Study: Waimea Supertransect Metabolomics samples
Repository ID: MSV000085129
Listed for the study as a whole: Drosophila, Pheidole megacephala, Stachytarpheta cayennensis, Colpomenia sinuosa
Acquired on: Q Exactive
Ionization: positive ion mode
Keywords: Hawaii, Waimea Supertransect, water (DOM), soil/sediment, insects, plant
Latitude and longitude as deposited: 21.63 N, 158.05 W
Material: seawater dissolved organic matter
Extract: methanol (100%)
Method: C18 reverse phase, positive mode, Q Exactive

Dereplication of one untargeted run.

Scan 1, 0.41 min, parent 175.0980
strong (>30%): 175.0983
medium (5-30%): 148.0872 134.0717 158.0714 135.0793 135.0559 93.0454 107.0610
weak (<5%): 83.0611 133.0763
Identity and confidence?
Ion formula C9H11N4+; adduct and structure open. Confidence 1.00.
Annotated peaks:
  175.0983: C9H11N4+ (precursor)
  158.0714: C9H8N3+
  148.0872: C8H10N3+
  135.0793: C7H9N3+•
  134.0717: C7H8N3+
  133.0763: C8H9N2+
  107.0610: C6H7N2+
  93.0454: C5H5N2+
  83.0611: C4H7N2+

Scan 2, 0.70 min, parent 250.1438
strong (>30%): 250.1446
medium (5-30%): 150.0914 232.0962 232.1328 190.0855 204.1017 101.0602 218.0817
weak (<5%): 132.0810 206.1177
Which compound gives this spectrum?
Ion formula C14H20NO3+; adduct and structure open. Confidence 0.98.
Annotated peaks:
  250.1446: C14H20NO3+ (precursor)
  232.1328: C14H18NO2+
  206.1177: C12H16NO2+
  204.1017: C12H14NO2+
  150.0914: C9H12NO+
  132.0810: C9H10N+
  101.0602: C5H9O2+

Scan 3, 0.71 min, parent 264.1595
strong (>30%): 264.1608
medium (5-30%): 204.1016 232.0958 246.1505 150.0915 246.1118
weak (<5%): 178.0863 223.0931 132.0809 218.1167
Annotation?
C15H22NO3+; most likely C15H21NO3 as [M+H]+. No structure assigned. Confidence 0.97.
Annotated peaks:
  264.1608: C15H22NO3+ (precursor)
  246.1505: C15H20NO2+
  204.1016: C12H14NO2+
  178.0863: C10H12NO2+
  150.0915: C9H12NO+
  132.0809: C9H10N+

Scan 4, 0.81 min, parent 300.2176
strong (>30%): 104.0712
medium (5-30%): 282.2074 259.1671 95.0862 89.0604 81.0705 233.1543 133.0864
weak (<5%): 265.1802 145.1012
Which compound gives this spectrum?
C16H30NO4+; most likely C16H29NO4 as [M+H]+. No structure assigned. Confidence 0.84.
Annotated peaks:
  282.2074: C16H28NO3+
  265.1802: C16H25O3+
  233.1543: C15H21O2+
  145.1012: C11H13+
  104.0712: C4H10NO2+
  95.0862: C7H11+
  81.0705: C6H9+

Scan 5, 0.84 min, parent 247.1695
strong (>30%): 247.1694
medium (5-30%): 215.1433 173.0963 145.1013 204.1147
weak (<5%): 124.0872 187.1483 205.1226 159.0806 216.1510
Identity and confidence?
Ion formula C16H23O2+; adduct and structure open. Confidence 0.99.
Annotated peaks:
  247.1694: C16H23O2+ (precursor)
  216.1510: C15H20O+•
  215.1433: C15H19O+
  205.1226: C13H17O2+
  204.1147: C13H16O2+•
  187.1483: C14H19+
  173.0963: C12H13O+
  159.0806: C11H11O+
  145.1013: C11H13+
Possible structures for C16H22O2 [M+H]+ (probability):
  Argentone, COC1=CC2(C)CCC(C(C)C)=CC2=C(C)C1=O, p=0.21
  other, p=0.79

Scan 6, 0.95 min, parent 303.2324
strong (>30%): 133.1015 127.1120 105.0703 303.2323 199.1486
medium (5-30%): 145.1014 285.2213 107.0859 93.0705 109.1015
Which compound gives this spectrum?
Ion formula C20H31O2+; adduct and structure open. Confidence 1.00.
Annotated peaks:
  303.2323: C20H31O2+ (precursor)
  285.2213: C20H29O+
  199.1486: C15H19+
  145.1014: C11H13+
  133.1015: C10H13+
  127.1120: C8H15O+
  109.1015: C8H13+
  107.0859: C8H11+
  105.0703: C8H9+
  93.0705: C7H9+

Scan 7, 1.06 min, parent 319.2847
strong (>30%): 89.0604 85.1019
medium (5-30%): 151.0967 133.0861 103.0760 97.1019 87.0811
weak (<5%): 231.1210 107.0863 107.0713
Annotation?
Ion formula C18H39O4+; adduct and structure open. Class: Organooxygen compounds. Confidence 1.00.
Annotated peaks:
  151.0967: C6H15O4+
  107.0863: C8H11+
  107.0713: C4H11O3+
  103.0760: C5H11O2+
  97.1019: C7H13+
  87.0811: C5H11O+
  85.1019: C6H13+

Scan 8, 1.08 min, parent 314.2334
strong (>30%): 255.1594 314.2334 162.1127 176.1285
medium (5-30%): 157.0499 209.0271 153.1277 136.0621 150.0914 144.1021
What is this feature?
Ion formula C17H32NO4+; adduct and structure open. Confidence 1.00.
Annotated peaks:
  314.2334: C17H32NO4+ (precursor)
  255.1594: C14H23O4+
  176.1285: C8H18NO3+
  162.1127: C7H16NO3+
  157.0499: C7H9O4+
  153.1277: C10H17O+
  150.0914: C9H12NO+
  144.1021: C7H14NO2+
  136.0621: C4H10NO4+

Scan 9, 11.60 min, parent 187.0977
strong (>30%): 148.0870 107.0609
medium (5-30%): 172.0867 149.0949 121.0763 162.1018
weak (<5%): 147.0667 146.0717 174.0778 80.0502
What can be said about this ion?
Ion formula probably C10H11N4+. Confidence 0.67.
Annotated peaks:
  148.0870: C8H10N3+
  147.0667: C7H7N4+
  146.0717: C8H8N3+
  121.0763: C7H9N2+
  107.0609: C6H7N2+
